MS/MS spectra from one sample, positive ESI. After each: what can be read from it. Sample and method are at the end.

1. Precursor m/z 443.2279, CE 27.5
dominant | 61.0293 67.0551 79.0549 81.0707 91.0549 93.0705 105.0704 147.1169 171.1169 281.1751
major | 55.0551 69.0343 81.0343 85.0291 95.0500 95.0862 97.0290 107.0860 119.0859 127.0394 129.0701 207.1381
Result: The ion is C22H35O9+.
Peaks:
  55.0551 C4H7+
  61.0293 C2H5O2+
  67.0551 C5H7+
  69.0343 C4H5O+
  79.0549 C6H7+
  81.0343 C5H5O+
  81.0707 C6H9+
  85.0291 C4H5O2+
  91.0549 C7H7+
  93.0705 C7H9+
  95.0500 C6H7O+
  95.0862 C7H11+
  97.0290 C5H5O2+
  105.0704 C8H9+
  107.0860 C8H11+
  119.0859 C9H11+
  127.0394 C6H7O3+
  129.0701 C10H9+
  147.1169 C11H15+
  171.1169 C13H15+
  207.1381 C13H19O2+
  281.1751 C16H25O4+

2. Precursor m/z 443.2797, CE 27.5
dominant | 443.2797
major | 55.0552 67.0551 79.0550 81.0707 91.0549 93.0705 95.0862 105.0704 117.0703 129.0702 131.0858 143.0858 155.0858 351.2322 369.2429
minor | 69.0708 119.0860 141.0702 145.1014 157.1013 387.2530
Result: The ion is C27H39O5+.
Peaks:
  55.0552 C4H7+
  67.0551 C5H7+
  69.0708 C5H9+
  79.0550 C6H7+
  81.0707 C6H9+
  91.0549 C7H7+
  93.0705 C7H9+
  95.0862 C7H11+
  105.0704 C8H9+
  117.0703 C9H9+
  119.0860 C9H11+
  129.0702 C10H9+
  131.0858 C10H11+
  141.0702 C11H9+
  143.0858 C11H11+
  145.1014 C11H13+
  155.0858 C12H11+
  157.1013 C12H13+
  351.2322 C24H31O2+
  369.2429 C24H33O3+
  387.2530 C24H35O4+
  443.2797 C27H39O5+ (precursor)

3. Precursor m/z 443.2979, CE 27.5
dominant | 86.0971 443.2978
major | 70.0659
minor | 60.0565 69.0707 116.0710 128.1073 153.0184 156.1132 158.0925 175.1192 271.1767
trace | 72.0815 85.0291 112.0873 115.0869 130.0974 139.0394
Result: C20H39N6O5+; most likely C20H38N6O5 as [M+H]+. No structure assigned.
Peaks:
  69.0707 C5H9+
  70.0659 C4H8N+
  86.0971 C5H12N+
  116.0710 C5H10NO2+
  128.1073 C7H14NO+
  153.0184 C7H5O4+
  156.1132 C7H14N3O+
  158.0925 C6H12N3O2+
  175.1192 C6H15N4O2+
  271.1767 C12H23N4O3+
  443.2978 C20H39N6O5+ (precursor)
Chance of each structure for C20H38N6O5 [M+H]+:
  30% Leupeptin acid, CC(=O)NC(CC(C)C)C(=O)NC(CC(C)C)C(=O)NC(CCCN=C(N)N)C(=O)O
  70% something else

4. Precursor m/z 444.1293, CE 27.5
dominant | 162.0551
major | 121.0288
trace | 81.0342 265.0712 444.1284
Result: Precursor ion composition C22H22NO9+; no structure assigned.
Peaks:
  121.0288 C7H5O2+
  162.0551 C9H8NO2+
  444.1284 C22H22NO9+ (precursor)

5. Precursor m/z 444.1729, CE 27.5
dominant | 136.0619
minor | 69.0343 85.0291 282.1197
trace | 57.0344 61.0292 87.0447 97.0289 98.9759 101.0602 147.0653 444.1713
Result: C17H26N5O9+; most likely C17H25N5O9 as [M+H]+. No structure assigned. Class: Purine nucleosides.
Peaks:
  69.0343 C4H5O+
  85.0291 C4H5O2+
  87.0447 C4H7O2+
  97.0289 C5H5O2+
  136.0619 C5H6N5+
  282.1197 C11H16N5O4+
  444.1713 C17H26N5O9+ (precursor)
Chance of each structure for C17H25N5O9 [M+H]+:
  5% COC1C(OC2OC(CO)C(O)C(O)C2O)C(CO)OC1n1cnc2c(N)ncnc21 (in silico)
  5% COC1C(CO)OC(n2cnc3c(N)ncnc32)C1OC1OC(CO)C(O)C(O)C1O (in silico)
  90% something else

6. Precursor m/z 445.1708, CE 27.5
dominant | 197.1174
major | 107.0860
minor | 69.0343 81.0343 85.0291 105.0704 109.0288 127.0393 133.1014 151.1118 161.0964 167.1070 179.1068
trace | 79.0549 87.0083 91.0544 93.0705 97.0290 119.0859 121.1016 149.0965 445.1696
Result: C20H29O11+; most likely C20H28O11 as [M+H]+. No structure assigned.
Peaks:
  69.0343 C4H5O+
  81.0343 C5H5O+
  85.0291 C4H5O2+
  87.0083 C3H3O3+
  93.0705 C7H9+
  97.0290 C5H5O2+
  105.0704 C8H9+
  107.0860 C8H11+
  109.0288 C6H5O2+
  119.0859 C9H11+
  121.1016 C9H13+
  127.0393 C6H7O3+
  133.1014 C10H13+
  151.1118 C10H15O+
  161.0964 C11H13O+
  167.1070 C10H15O2+
  179.1068 C11H15O2+
  197.1174 C11H17O3+
  445.1696 C20H29O11+ (precursor)
Chance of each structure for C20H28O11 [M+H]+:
  11% CC1(C)CC(OC2OC(COC(=O)CC(=O)O)C(O)C(O)C2O)CC2(C)OC(=O)C=C12 (in silico)
  89% something else

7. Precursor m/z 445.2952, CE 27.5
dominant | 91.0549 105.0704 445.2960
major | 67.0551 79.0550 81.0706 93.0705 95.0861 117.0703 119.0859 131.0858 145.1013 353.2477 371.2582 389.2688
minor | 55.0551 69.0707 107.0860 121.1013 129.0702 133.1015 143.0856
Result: The ion is C27H41O5+.
Peaks:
  55.0551 C4H7+
  67.0551 C5H7+
  69.0707 C5H9+
  79.0550 C6H7+
  81.0706 C6H9+
  91.0549 C7H7+
  93.0705 C7H9+
  95.0861 C7H11+
  105.0704 C8H9+
  107.0860 C8H11+
  117.0703 C9H9+
  119.0859 C9H11+
  121.1013 C9H13+
  129.0702 C10H9+
  131.0858 C10H11+
  133.1015 C10H13+
  143.0856 C11H11+
  145.1013 C11H13+
  353.2477 C24H33O2+
  371.2582 C24H35O3+
  389.2688 C24H37O4+
  445.2960 C27H41O5+ (precursor)

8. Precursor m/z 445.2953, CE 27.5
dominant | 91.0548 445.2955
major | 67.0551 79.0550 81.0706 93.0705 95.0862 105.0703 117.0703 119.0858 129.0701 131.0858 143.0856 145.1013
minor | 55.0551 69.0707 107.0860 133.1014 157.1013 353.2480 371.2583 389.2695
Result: The ion is C27H41O5+.
Peaks:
  55.0551 C4H7+
  67.0551 C5H7+
  69.0707 C5H9+
  79.0550 C6H7+
  81.0706 C6H9+
  91.0548 C7H7+
  93.0705 C7H9+
  95.0862 C7H11+
  105.0703 C8H9+
  107.0860 C8H11+
  117.0703 C9H9+
  119.0858 C9H11+
  129.0701 C10H9+
  131.0858 C10H11+
  133.1014 C10H13+
  143.0856 C11H11+
  145.1013 C11H13+
  157.1013 C12H13+
  353.2480 C24H33O2+
  371.2583 C24H35O3+
  389.2695 C24H37O4+
  445.2955 C27H41O5+ (precursor)

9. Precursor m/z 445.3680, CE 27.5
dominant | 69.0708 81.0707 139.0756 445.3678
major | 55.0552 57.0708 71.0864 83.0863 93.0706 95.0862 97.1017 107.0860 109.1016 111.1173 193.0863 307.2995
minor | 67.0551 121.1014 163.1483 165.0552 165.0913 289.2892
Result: The ion is C29H49O3+.
Peaks:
  55.0552 C4H7+
  57.0708 C4H9+
  67.0551 C5H7+
  69.0708 C5H9+
  71.0864 C5H11+
  81.0707 C6H9+
  83.0863 C6H11+
  93.0706 C7H9+
  95.0862 C7H11+
  97.1017 C7H13+
  107.0860 C8H11+
  109.1016 C8H13+
  111.1173 C8H15+
  121.1014 C9H13+
  139.0756 C8H11O2+
  163.1483 C12H19+
  165.0552 C9H9O3+
  165.0913 C10H13O2+
  193.0863 C11H13O3+
  289.2892 C21H37+
  307.2995 C21H39O+
  445.3678 C29H49O3+ (precursor)
Chance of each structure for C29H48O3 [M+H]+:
  8% Cc1c(C)c2c(c(C=O)c1O)CCC(C)(CCCC(C)CCCC(C)CCCC(C)C)O2
  4% CC(=CCC1=C(C)C(=O)C2(C)OC2(C)C1=O)CCCC(C)CCCC(C)CCCC(C)C
  88% something else

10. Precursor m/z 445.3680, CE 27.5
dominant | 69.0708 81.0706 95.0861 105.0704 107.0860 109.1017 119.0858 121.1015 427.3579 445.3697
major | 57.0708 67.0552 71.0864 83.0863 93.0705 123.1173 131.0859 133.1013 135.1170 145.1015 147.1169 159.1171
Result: The ion is C29H49O3+.
Peaks:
  57.0708 C4H9+
  67.0552 C5H7+
  69.0708 C5H9+
  71.0864 C5H11+
  81.0706 C6H9+
  83.0863 C6H11+
  93.0705 C7H9+
  95.0861 C7H11+
  105.0704 C8H9+
  107.0860 C8H11+
  109.1017 C8H13+
  119.0858 C9H11+
  121.1015 C9H13+
  123.1173 C9H15+
  131.0859 C10H11+
  133.1013 C10H13+
  135.1170 C10H15+
  145.1015 C11H13+
  147.1169 C11H15+
  159.1171 C12H15+
  427.3579 C29H47O2+
  445.3697 C29H49O3+ (precursor)

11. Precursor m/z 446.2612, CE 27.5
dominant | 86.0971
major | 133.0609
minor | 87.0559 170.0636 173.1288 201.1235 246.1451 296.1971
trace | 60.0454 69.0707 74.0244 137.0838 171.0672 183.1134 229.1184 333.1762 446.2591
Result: C19H36N5O7+; most likely C19H35N5O7 as [M+H]+. No structure assigned.
Peaks:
  86.0971 C5H12N+
  87.0559 C3H7N2O+
  133.0609 C4H9N2O3+
  171.0672 C9H7N4+
  173.1288 C8H17N2O2+
  201.1235 C9H17N2O3+
  246.1451 C10H20N3O4+
  296.1971 C15H26N3O3+
  446.2591 C19H36N5O7+ (precursor)

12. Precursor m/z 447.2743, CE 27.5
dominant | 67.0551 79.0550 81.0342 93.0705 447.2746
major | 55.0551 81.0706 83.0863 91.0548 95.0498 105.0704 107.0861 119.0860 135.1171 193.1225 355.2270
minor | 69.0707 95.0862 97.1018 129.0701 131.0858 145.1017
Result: The ion is C26H39O6+.
Peaks:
  55.0551 C4H7+
  67.0551 C5H7+
  69.0707 C5H9+
  79.0550 C6H7+
  81.0342 C5H5O+
  81.0706 C6H9+
  83.0863 C6H11+
  91.0548 C7H7+
  93.0705 C7H9+
  95.0498 C6H7O+
  95.0862 C7H11+
  97.1018 C7H13+
  105.0704 C8H9+
  107.0861 C8H11+
  119.0860 C9H11+
  129.0701 C10H9+
  131.0858 C10H11+
  135.1171 C10H15+
  145.1017 C11H13+
  193.1225 C12H17O2+
  355.2270 C23H31O3+
  447.2746 C26H39O6+ (precursor)

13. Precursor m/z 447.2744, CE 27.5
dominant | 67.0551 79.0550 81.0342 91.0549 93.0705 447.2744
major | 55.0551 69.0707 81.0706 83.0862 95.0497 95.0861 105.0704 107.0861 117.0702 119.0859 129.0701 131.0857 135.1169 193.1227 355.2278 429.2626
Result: The ion is C26H39O6+.
Peaks:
  55.0551 C4H7+
  67.0551 C5H7+
  69.0707 C5H9+
  79.0550 C6H7+
  81.0342 C5H5O+
  81.0706 C6H9+
  83.0862 C6H11+
  91.0549 C7H7+
  93.0705 C7H9+
  95.0497 C6H7O+
  95.0861 C7H11+
  105.0704 C8H9+
  107.0861 C8H11+
  117.0702 C9H9+
  119.0859 C9H11+
  129.0701 C10H9+
  131.0857 C10H11+
  135.1169 C10H15+
  193.1227 C12H17O2+
  355.2278 C23H31O3+
  447.2744 C26H39O6+ (precursor)

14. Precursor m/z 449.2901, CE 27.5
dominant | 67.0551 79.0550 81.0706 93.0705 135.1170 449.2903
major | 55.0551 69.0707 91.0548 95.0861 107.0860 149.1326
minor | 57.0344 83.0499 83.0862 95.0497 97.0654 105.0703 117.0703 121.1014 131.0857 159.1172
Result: The ion is C26H41O6+.
Peaks:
  55.0551 C4H7+
  57.0344 C3H5O+
  67.0551 C5H7+
  69.0707 C5H9+
  79.0550 C6H7+
  81.0706 C6H9+
  83.0499 C5H7O+
  83.0862 C6H11+
  91.0548 C7H7+
  93.0705 C7H9+
  95.0497 C6H7O+
  95.0861 C7H11+
  97.0654 C6H9O+
  105.0703 C8H9+
  107.0860 C8H11+
  117.0703 C9H9+
  121.1014 C9H13+
  131.0857 C10H11+
  135.1170 C10H15+
  149.1326 C11H17+
  159.1172 C12H15+
  449.2903 C26H41O6+ (precursor)

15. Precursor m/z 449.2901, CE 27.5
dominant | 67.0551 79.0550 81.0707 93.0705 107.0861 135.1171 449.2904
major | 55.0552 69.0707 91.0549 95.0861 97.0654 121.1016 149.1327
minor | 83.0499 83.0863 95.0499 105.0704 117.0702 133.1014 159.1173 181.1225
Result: The ion is C26H41O6+.
Peaks:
  55.0552 C4H7+
  67.0551 C5H7+
  69.0707 C5H9+
  79.0550 C6H7+
  81.0707 C6H9+
  83.0499 C5H7O+
  83.0863 C6H11+
  91.0549 C7H7+
  93.0705 C7H9+
  95.0499 C6H7O+
  95.0861 C7H11+
  97.0654 C6H9O+
  105.0704 C8H9+
  107.0861 C8H11+
  117.0702 C9H9+
  121.1016 C9H13+
  133.1014 C10H13+
  135.1171 C10H15+
  149.1327 C11H17+
  159.1173 C12H15+
  181.1225 C11H17O2+
  449.2904 C26H41O6+ (precursor)

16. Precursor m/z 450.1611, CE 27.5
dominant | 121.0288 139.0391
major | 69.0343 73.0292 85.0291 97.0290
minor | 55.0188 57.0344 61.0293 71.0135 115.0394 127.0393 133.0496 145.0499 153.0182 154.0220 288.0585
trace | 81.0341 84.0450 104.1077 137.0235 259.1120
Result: C18H28NO12+; most likely C18H24O12 as [M+NH4]+. No structure assigned.
Peaks:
  55.0188 C3H3O+
  57.0344 C3H5O+
  61.0293 C2H5O2+
  69.0343 C4H5O+
  71.0135 C3H3O2+
  73.0292 C3H5O2+
  81.0341 C5H5O+
  85.0291 C4H5O2+
  97.0290 C5H5O2+
  115.0394 C5H7O3+
  121.0288 C7H5O2+
  127.0393 C6H7O3+
  133.0496 C5H9O4+
  137.0235 C7H5O3+
  139.0391 C7H7O3+
  145.0499 C6H9O4+
  153.0182 C7H5O4+
Chance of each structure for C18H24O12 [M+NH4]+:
  5% O=C(O)c1ccccc1OC1OC(COC2OCC(O)C(O)C2O)C(O)C(O)C1O (in silico)
  4% O=C(O)c1ccc(OC2OC(COC3OCC(O)C(O)C3O)C(O)C(O)C2O)cc1 (in silico)
  3% O=C(OC1OC(COC2OCC(O)C(O)C2O)C(O)C(O)C1O)c1ccc(O)cc1 (in silico)
  3% O=C(OC1OC(COC2OCC(O)C(O)C2O)C(O)C(O)C1O)c1ccccc1O (in silico)
  85% something else

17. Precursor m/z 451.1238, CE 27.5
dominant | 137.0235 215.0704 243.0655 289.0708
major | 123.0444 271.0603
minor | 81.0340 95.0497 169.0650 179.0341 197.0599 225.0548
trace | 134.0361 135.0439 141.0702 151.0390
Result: C21H23O11+; most likely C21H22O11 as [M+H]+. No structure assigned.
Peaks:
  81.0340 C5H5O+
  95.0497 C6H7O+
  123.0444 C7H7O2+
  137.0235 C7H5O3+
  141.0702 C11H9+
  151.0390 C8H7O3+
  169.0650 C12H9O+
  179.0341 C9H7O4+
  197.0599 C13H9O2+
  215.0704 C13H11O3+
  225.0548 C14H9O3+
  243.0655 C14H11O4+
  271.0603 C15H11O5+
  289.0708 C15H13O6+

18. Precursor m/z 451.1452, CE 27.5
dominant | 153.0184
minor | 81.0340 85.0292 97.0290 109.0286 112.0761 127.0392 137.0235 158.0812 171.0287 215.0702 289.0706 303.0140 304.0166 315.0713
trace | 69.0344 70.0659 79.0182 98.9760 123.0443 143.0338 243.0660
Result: C18H27O13+; most likely C18H26O13 as [M+H]+. No structure assigned.
Peaks:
  69.0344 C4H5O+
  81.0340 C5H5O+
  85.0292 C4H5O2+
  97.0290 C5H5O2+
  109.0286 C6H5O2+
  123.0443 C7H7O2+
  127.0392 C6H7O3+
  137.0235 C7H5O3+
  143.0338 C6H7O4+
  153.0184 C7H5O4+
  171.0287 C7H7O5+
  215.0702 C13H11O3+
  243.0660 C14H11O4+
  289.0706 C15H13O6+
  315.0713 C13H15O9+
Chance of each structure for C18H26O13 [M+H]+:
  12% CC(O)(CO)C(O)COC1OC(COC(=O)c2cc(O)c(O)c(O)c2)C(O)C(O)C1O
  6% CC(O)(COC1OC(COC(=O)c2cc(O)c(O)c(O)c2)C(O)C(O)C1O)C(O)CO (in silico)
  82% something else

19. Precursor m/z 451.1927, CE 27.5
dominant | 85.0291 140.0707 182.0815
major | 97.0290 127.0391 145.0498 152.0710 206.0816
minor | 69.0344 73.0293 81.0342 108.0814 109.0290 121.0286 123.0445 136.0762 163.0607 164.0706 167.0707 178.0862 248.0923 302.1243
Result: C18H31N2O11+; most likely C18H27NO11 as [M+NH4]+. No structure assigned.
Peaks:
  69.0344 C4H5O+
  73.0293 C3H5O2+
  81.0342 C5H5O+
  85.0291 C4H5O2+
  97.0290 C5H5O2+
  108.0814 C7H10N+
  109.0290 C6H5O2+
  121.0286 C7H5O2+
  123.0445 C7H7O2+
  127.0391 C6H7O3+
  136.0762 C8H10NO+
  140.0707 C7H10NO2+
  145.0498 C6H9O4+
  152.0710 C8H10NO2+
  163.0607 C6H11O5+
  164.0706 C9H10NO2+
  167.0707 C9H11O3+
  178.0862 C10H12NO2+
  182.0815 C9H12NO3+
  206.0816 C11H12NO3+
  248.0923 C13H14NO4+
  302.1243 C13H20NO7+

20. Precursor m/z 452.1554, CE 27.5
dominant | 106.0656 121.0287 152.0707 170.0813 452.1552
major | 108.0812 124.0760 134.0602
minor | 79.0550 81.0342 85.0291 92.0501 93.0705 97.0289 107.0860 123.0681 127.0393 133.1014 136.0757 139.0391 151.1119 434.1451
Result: The ion is C21H26NO10+.
Peaks:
  79.0550 C6H7+
  81.0342 C5H5O+
  85.0291 C4H5O2+
  92.0501 C6H6N+
  93.0705 C7H9+
  97.0289 C5H5O2+
  106.0656 C7H8N+
  107.0860 C8H11+
  108.0812 C7H10N+
  121.0287 C7H5O2+
  124.0760 C7H10NO+
  127.0393 C6H7O3+
  133.1014 C10H13+
  134.0602 C8H8NO+
  136.0757 C8H10NO+
  139.0391 C7H7O3+
  151.1119 C10H15O+
  152.0707 C8H10NO2+
  170.0813 C8H12NO3+
  434.1451 C21H24NO9+
  452.1552 C21H26NO10+ (precursor)

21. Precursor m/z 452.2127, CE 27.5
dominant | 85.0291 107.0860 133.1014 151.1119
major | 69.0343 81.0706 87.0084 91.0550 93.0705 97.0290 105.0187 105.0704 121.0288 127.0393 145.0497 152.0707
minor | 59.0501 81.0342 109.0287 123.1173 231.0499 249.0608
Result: The ion is C19H34NO11+.
Peaks:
  59.0501 C3H7O+
  69.0343 C4H5O+
  81.0342 C5H5O+
  81.0706 C6H9+
  85.0291 C4H5O2+
  87.0084 C3H3O3+
  91.0550 C7H7+
  93.0705 C7H9+
  97.0290 C5H5O2+
  105.0187 C3H5O4+
  105.0704 C8H9+
  107.0860 C8H11+
  109.0287 C6H5O2+
  121.0288 C7H5O2+
  123.1173 C9H15+
  127.0393 C6H7O3+
  133.1014 C10H13+
  145.0497 C6H9O4+
  151.1119 C10H15O+
  152.0707 C8H10NO2+
  231.0499 C9H11O7+
  249.0608 C9H13O8+

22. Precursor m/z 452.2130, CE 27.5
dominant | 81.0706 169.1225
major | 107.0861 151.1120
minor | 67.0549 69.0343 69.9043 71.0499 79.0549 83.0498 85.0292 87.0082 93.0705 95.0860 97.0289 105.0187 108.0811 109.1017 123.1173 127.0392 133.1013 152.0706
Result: C19H34NO11+; most likely C19H30O11 as [M+NH4]+. No structure assigned.
Peaks:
  67.0549 C5H7+
  69.0343 C4H5O+
  71.0499 C4H7O+
  79.0549 C6H7+
  81.0706 C6H9+
  83.0498 C5H7O+
  85.0292 C4H5O2+
  87.0082 C3H3O3+
  93.0705 C7H9+
  95.0860 C7H11+
  97.0289 C5H5O2+
  105.0187 C3H5O4+
  107.0861 C8H11+
  109.1017 C8H13+
  123.1173 C9H15+
  127.0392 C6H7O3+
  133.1013 C10H13+
  151.1120 C10H15O+
  152.0706 C8H10NO2+
  169.1225 C10H17O2+

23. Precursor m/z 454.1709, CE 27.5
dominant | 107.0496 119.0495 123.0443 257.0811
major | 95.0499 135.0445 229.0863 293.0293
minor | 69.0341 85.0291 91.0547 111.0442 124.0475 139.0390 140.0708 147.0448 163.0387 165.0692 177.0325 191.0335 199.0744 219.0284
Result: C21H28NO10+; most likely C21H24O10 as [M+NH4]+. No structure assigned.
Peaks:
  69.0341 C4H5O+
  85.0291 C4H5O2+
  91.0547 C7H7+
  95.0499 C6H7O+
  107.0496 C7H7O+
  111.0442 C6H7O2+
  119.0495 C8H7O+
  123.0443 C7H7O2+
  135.0445 C8H7O2+
  139.0390 C7H7O3+
  147.0448 C9H7O2+
  163.0387 C9H7O3+
  165.0692 C13H9+
  191.0335 C10H7O4+
  219.0284 C11H7O5+
  229.0863 C14H13O3+
  257.0811 C15H13O4+
  293.0293 C13H9O8+
Chance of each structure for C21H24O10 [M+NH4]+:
  7% O=C(c1ccc(O)cc1O)C(Cc1ccc(O)cc1)OC1OC(CO)C(O)C(O)C1O
  4% OCC1OC(OC2c3ccc(O)cc3OC(c3ccc(O)cc3)C2O)C(O)C(O)C1O
  89% something else

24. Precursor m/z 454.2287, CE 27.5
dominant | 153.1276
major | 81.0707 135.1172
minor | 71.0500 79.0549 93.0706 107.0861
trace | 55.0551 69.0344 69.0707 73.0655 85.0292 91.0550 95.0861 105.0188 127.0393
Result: C19H36NO11+; most likely C19H32O11 as [M+NH4]+. No structure assigned.
Peaks:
  69.0707 C5H9+
  71.0500 C4H7O+
  73.0655 C4H9O+
  79.0549 C6H7+
  81.0707 C6H9+
  93.0706 C7H9+
  105.0188 C3H5O4+
  107.0861 C8H11+
  135.1172 C10H15+
  153.1276 C10H17O+

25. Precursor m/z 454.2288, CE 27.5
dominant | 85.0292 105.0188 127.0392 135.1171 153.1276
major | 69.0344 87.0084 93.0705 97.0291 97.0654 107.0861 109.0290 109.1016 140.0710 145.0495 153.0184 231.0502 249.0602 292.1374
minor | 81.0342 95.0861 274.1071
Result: The ion is C19H36NO11+.
Peaks:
  69.0344 C4H5O+
  81.0342 C5H5O+
  85.0292 C4H5O2+
  87.0084 C3H3O3+
  93.0705 C7H9+
  95.0861 C7H11+
  97.0291 C5H5O2+
  97.0654 C6H9O+
  105.0188 C3H5O4+
  107.0861 C8H11+
  109.0290 C6H5O2+
  109.1016 C8H13+
  127.0392 C6H7O3+
  135.1171 C10H15+
  145.0495 C6H9O4+
  153.0184 C7H5O4+
  153.1276 C10H17O+
  231.0502 C9H11O7+
  249.0602 C9H13O8+

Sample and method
Species named by the depositors: Toxicodendron succedaneum
Mass spectrometer: Q Exactive
Dataset: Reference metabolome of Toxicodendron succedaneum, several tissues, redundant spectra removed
